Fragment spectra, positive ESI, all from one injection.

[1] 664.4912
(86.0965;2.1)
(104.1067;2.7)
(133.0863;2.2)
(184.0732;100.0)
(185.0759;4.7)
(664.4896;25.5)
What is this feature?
[M+H]+ of PC 27:0, C35H70NO8P (rule-based lipid annotation). RT = 4.9 min

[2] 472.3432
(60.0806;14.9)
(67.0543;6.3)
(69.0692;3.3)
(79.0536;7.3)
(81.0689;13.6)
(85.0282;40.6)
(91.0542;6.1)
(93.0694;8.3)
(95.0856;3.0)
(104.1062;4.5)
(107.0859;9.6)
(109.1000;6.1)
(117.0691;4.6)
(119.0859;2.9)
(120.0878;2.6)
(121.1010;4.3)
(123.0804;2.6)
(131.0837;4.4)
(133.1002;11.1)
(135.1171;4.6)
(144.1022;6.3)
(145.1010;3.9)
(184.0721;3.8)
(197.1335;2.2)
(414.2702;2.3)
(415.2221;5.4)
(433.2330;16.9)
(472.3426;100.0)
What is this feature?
The ion is C29H46NO4+. Likely class: Fatty Acyls. RT = 2.3 min

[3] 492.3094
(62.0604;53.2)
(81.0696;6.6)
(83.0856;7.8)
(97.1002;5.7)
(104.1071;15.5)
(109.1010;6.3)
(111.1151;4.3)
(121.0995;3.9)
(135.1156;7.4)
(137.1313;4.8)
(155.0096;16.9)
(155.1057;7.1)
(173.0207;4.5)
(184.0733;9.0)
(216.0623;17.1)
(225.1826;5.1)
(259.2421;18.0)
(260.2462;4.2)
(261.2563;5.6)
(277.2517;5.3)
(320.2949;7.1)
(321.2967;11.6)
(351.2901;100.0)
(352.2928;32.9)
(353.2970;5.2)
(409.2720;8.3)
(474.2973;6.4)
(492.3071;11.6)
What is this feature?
Main product ions: 351.2901 C22H39O3+, 259.2421 C19H31+, 216.0623 C5H15NO6P+, 62.0604 C2H8NO+. The ion is C24H47NO7P+. Likely class: Glycerophospholipids. RT = 3.4 min

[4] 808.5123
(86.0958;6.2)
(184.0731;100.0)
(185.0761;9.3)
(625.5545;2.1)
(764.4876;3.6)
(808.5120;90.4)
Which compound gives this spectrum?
Lipid PS 38:6 (C44H74NO10P, [M+H]+); chains and positions are not fixed. RT = 5.6 min

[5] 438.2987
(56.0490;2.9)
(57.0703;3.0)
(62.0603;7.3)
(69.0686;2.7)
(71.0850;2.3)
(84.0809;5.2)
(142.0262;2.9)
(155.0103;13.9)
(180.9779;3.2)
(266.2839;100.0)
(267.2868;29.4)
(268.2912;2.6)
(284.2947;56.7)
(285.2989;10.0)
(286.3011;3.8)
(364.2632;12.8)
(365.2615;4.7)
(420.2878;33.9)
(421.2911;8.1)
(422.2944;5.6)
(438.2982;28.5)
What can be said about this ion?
C21H44NO6P, [M+H]+: LPE O-16:1 or an isomer (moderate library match). Belongs to ether lysophosphatidylethanolamine. RT = 2.9 min

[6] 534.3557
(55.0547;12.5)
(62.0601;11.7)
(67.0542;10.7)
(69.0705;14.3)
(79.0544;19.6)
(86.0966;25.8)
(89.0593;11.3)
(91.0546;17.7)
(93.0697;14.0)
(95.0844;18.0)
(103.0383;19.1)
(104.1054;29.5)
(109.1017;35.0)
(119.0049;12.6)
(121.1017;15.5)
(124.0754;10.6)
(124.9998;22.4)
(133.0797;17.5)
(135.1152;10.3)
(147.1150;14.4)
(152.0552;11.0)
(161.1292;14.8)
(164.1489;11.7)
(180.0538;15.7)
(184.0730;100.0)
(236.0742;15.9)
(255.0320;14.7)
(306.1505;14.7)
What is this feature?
LPC 19:2, C27H52NO7P, [M+H]+; lysophosphatidylcholine by its class-specific fragments. RT = 5.1 min

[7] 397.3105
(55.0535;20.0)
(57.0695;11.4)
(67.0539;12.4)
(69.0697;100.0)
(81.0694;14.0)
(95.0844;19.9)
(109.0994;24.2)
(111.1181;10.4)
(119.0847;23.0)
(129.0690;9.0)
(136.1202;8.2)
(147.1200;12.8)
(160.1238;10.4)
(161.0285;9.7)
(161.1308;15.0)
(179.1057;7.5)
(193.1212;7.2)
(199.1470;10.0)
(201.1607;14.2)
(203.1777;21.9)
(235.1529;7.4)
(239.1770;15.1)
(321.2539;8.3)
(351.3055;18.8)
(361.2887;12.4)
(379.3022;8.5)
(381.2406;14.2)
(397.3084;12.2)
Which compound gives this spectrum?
The ion is C27H41O2+. RT = 5.5 min

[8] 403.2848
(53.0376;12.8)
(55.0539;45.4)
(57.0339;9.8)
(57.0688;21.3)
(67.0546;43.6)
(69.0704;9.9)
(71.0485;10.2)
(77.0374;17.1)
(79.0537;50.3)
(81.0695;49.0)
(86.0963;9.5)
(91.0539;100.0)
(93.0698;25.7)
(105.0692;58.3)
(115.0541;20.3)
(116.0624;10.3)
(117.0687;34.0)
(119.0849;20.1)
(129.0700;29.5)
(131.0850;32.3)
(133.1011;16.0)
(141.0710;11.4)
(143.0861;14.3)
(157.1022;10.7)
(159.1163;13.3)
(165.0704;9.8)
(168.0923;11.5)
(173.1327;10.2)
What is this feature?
The ion is C25H39O4+. RT = 5.5 min

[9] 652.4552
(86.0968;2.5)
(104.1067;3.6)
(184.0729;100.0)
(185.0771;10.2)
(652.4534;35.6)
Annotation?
The ion is C33H67NO9P+. Likely class: Glycerophospholipids. RT = 4.6 min

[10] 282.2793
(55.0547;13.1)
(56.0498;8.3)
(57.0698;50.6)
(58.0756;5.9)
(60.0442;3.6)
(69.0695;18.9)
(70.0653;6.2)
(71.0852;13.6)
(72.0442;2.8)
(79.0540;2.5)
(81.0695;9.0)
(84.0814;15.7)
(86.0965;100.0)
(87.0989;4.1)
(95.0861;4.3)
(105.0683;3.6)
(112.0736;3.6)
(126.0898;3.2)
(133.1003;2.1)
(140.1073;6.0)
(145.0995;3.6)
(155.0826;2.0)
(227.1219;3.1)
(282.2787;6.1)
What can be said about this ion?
Likely formula C18H35NO ([M+H]+, ion C18H36NO+). RT = 6.8 min.
Ranked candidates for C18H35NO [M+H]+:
  1-piperidin-1-yltridecan-1-one, CCCCCCCCCCCCC(=O)N1CCCCC1, p=0.30
  something else, p=0.70

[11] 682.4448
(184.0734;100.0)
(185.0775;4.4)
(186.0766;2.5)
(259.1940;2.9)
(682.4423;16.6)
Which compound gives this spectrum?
The ion is C37H65NO8P+. Likely class: Glycerophospholipids. RT = 5.2 min

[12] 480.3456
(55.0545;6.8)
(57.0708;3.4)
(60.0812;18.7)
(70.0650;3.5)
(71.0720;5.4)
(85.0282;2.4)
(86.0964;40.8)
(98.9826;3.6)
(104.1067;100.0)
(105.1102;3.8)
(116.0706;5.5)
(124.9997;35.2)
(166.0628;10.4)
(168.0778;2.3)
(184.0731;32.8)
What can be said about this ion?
The ion is C24H51NO6P+. Likely class: Glycerophospholipids. RT = 2.2 min

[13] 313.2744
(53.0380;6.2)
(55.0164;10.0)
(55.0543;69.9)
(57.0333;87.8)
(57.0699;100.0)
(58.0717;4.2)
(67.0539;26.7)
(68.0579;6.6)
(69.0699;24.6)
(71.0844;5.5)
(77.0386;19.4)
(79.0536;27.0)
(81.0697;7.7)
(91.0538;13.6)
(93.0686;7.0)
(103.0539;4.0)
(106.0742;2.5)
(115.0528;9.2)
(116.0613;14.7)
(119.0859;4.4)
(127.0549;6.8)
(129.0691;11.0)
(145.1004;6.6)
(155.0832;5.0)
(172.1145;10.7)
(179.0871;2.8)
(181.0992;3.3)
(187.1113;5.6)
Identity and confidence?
The ion is C19H37O3+. RT = 6.3 min.
Ranked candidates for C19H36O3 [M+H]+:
  Glycidyl Palmitate, CCCCCCCCCCCCCCCC(=O)OCC1CO1, p=0.09
  something else, p=0.91

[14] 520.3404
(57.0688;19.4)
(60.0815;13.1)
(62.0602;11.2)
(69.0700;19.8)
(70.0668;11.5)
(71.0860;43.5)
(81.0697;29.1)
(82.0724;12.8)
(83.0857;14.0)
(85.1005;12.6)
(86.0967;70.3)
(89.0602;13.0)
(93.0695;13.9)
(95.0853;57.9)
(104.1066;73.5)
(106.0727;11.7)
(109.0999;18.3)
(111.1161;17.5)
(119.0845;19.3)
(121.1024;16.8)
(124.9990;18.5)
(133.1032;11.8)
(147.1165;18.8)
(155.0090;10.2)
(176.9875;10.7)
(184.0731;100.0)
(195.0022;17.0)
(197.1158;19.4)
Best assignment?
Fragments are those of a lysophosphatidylcholine. Mass fits LPC 18:2, C26H50NO7P, as [M+H]+. Double-bond position and branching are not determined. RT = 4.5 min

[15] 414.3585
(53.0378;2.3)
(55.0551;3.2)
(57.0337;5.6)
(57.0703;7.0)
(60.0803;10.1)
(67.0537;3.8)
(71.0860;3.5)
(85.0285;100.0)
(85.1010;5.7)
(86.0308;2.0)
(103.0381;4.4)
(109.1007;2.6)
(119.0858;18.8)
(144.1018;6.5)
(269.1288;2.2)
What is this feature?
The ion is C24H48NO4+. Likely class: Fatty Acyls. RT = 4.1 min

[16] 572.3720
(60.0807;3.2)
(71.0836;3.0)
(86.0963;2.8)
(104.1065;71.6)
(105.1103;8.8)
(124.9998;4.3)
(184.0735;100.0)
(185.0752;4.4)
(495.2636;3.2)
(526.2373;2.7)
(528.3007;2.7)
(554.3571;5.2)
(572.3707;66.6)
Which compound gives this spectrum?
Assigned ions: 554.3571 C30H53NO6P+, 104.1065 C5H14NO+. LPC 22:4, C30H54NO7P, [M+H]+; lysophosphatidylcholine by its class-specific fragments. RT = 3.4 min

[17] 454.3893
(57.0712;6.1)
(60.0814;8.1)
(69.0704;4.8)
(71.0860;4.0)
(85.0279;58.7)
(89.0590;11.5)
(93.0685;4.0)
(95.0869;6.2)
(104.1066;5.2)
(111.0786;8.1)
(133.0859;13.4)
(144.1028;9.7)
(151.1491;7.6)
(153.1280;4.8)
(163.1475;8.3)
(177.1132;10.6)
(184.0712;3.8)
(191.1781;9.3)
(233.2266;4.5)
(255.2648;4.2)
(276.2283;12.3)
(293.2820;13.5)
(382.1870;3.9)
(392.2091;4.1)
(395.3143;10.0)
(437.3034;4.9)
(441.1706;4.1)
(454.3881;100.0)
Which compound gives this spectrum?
Fragments are those of a acylcarnitine. Mass fits CAR 20:1, C27H51NO4, as [M+H]+. The chain is known only by its carbons and double bonds. RT = 4.4 min

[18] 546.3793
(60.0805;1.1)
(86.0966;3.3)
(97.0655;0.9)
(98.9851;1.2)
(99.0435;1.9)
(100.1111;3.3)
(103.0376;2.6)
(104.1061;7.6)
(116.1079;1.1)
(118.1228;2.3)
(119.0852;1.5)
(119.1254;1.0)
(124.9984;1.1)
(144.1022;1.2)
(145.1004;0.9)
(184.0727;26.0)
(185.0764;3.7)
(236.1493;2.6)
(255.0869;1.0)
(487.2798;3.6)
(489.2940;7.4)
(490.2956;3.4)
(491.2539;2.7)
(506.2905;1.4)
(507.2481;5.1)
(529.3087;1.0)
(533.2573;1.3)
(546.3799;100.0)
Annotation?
Peaks explained: 236.1493 C10H22NO5+, 118.1228 C6H16NO+, 100.1111 C6H14N+, 99.0435 C5H7O2+. [M+H]+ of LDGTS 22:6, C32H51NO6 (rule-based lipid annotation). RT = 2.2 min

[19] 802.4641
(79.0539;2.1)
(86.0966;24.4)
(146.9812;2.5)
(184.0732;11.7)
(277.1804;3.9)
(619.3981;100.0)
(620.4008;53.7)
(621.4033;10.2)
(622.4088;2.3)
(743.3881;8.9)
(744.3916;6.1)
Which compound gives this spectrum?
No annotation. RT = 4.7 min

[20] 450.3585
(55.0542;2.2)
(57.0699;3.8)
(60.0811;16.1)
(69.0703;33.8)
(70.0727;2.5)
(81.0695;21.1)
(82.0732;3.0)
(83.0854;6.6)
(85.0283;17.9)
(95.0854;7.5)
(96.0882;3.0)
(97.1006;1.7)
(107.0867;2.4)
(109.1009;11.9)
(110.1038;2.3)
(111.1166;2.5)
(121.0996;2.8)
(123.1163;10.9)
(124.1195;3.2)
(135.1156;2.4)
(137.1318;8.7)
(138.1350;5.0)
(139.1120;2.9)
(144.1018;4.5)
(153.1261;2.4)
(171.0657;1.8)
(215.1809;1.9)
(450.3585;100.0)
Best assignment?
The ion is C27H48NO4+. RT = 2.6 min

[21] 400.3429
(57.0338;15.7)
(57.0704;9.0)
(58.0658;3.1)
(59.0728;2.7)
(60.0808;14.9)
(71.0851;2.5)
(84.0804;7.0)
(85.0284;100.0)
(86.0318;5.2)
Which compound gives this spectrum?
The ion is C23H46NO4+. Likely class: Fatty Acyls. RT = 3.3 min

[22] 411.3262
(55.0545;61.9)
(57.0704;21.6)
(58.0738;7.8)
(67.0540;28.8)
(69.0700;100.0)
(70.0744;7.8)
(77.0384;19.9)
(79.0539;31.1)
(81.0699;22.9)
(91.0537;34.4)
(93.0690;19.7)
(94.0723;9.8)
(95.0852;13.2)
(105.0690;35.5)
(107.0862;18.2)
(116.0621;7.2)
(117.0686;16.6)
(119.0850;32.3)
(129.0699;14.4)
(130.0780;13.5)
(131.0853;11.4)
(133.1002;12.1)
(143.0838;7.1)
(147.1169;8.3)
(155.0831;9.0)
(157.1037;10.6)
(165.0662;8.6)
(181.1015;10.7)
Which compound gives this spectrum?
Main product ions: 105.0690 C8H9+, 69.0700 C5H9+, 55.0545 C4H7+. The ion is C28H43O2+. Likely class: Steroids and steroid derivatives. RT = 6.2 min

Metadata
Sample origin: Tunicata
Mass spectrometer: 6545 Q-TOF LC/MS
Preparation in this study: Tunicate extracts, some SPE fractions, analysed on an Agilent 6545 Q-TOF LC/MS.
Method: Agilent 6545 Q-TOF LC/MS
Material: tunicate
Study: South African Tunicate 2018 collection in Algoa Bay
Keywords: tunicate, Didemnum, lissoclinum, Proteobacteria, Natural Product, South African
